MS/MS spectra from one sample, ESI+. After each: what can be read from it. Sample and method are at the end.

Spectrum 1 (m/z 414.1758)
379.1387 100.0 C19H23O8+ (H2O + NH3 lost); 397.1492 53.5 C19H25O9+ (NH3 lost); 361.1279 48.7 C19H21O7+ (2 H2O + NH3 lost); 333.1330 43.7 C18H21O6+ (CH7NO3 lost); 351.1437 40.8 C18H23O7+ (CH5NO2 lost); 315.1225 28.7 C18H19O5+ (CH9NO4 lost)
414.1720 28.0 C19H28NO9+ (precursor); 379.1027 24.8; 361.1645 24.0; 273.1120 20.5 C16H17O4+; 287.1275 20.0 C17H19O4+; 379.1745 19.6
337.1281 18.8 C17H21O7+ (C2H7NO2 lost); 301.1068 18.5 C17H17O5+
Call: Composition C19H28NO9+; not identified further. Confidence 1.00. It comes off at 273 s.

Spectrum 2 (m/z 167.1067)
107.0854 100.0 C8H11+ (C2H4O2 lost); 109.0646 57.0 C7H9O+ (C3H6O lost); 149.0959 48.2 C10H13O+ (H2O lost); 167.1065 42.4 C10H15O2+ (precursor); 79.0540 32.4 C6H7+ (C4H8O2 lost); 81.0696 32.0 C6H9+ (C4H6O2 lost)
121.1010 28.4 C9H13+ (CH2O2 lost); 93.0697 25.8 C7H9+ (C3H6O2 lost); 55.0177 19.3 C3H3O+; 107.0489 17.3 C7H7O+ (C3H8O lost); 139.0751 13.2 C8H11O2+ (C2H4 lost); 105.0697 12.9 C8H9+ (C2H6O2 lost)
91.0540 11.8 C7H7+ (C3H8O2 lost); 111.0802 9.0 C7H11O+ (C3H4O lost)
Call: Composition C10H15O2+; not identified further. Confidence 1.00. It comes off at 275 s.

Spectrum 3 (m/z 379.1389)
379.1386 100.0 C19H23O8+ (precursor); 333.1328 52.1 C18H21O6+ (CH2O2 lost); 361.1278 47.2 C19H21O7+ (H2O lost); 273.1117 36.2 C16H17O4+; 361.1659 33.7; 287.1273 31.7 C17H19O4+ (C2H4O4 lost)
343.1176 29.7 C19H19O6+ (2 H2O lost); 315.1222 29.7 C18H19O5+ (CH2O2 + H2O lost); 269.1168 26.3 C17H17O3+; 255.1009 24.7 C16H15O3+; 231.1012 22.5 C14H15O3+; 227.1061 21.6 C15H15O2+
315.1585 21.6; 347.1588 21.0
Call: Composition C19H23O8+; not identified further. Confidence 1.00. It comes off at 275 s.

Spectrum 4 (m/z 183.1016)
137.0958 100.0 C9H13O+ (CH2O2 lost); 123.0801 90.3 C8H11O+ (C2H4O2 lost); 183.1012 39.2 C10H15O3+ (precursor); 165.0907 38.6 C10H13O2+ (H2O lost); 119.0852 35.5 C9H11+ (CH2O2 + H2O lost); 95.0852 33.1 C7H11+ (C3H4O3 lost)
105.0696 22.9 C8H9+ (C2H6O3 lost); 67.0540 17.8 C5H7+; 109.0645 17.5 C7H9O+ (C3H6O2 lost); 109.1009 16.9 C8H13+ (C2H2O3 lost); 93.0696 16.0 C7H9+ (C3H6O3 lost); 81.0695 15.7 C6H9+
155.0852 12.1; 55.0177 11.5 C3H3O+
Call: Composition C10H15O3+; not identified further. Confidence 1.00. It comes off at 276 s.

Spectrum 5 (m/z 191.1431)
133.1011 100.0 C10H13+ (C3H6O lost); 135.0803 86.9 C9H11O+ (C4H8 lost); 147.1167 74.5 C11H15+ (C2H4O lost); 191.1428 51.9 C13H19O+ (precursor); 105.0697 46.6 C8H9+ (C5H10O lost); 119.0854 34.1 C9H11+ (C4H8O lost)
173.1322 24.5 C13H17+ (H2O lost); 149.1324 21.6 C11H17+ (C2H2O lost); 145.1010 18.6 C11H13+ (C2H6O lost); 131.0854 18.0 C10H11+ (C3H8O lost); 91.0541 16.5 C7H7+; 85.0646 15.0 C5H9O+
93.0697 12.1 C7H9+ (C6H10O lost); 107.0854 11.8 C8H11+ (C5H8O lost)
Call: Composition C13H19O+; not identified further. Confidence 1.00. It comes off at 277 s.

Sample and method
Acquired on: Orbitrap Fusion Lumos
Material: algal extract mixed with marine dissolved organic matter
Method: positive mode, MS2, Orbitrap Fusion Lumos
Study: DOM LCMS-Interlab Study 2021 Lab5, version 2
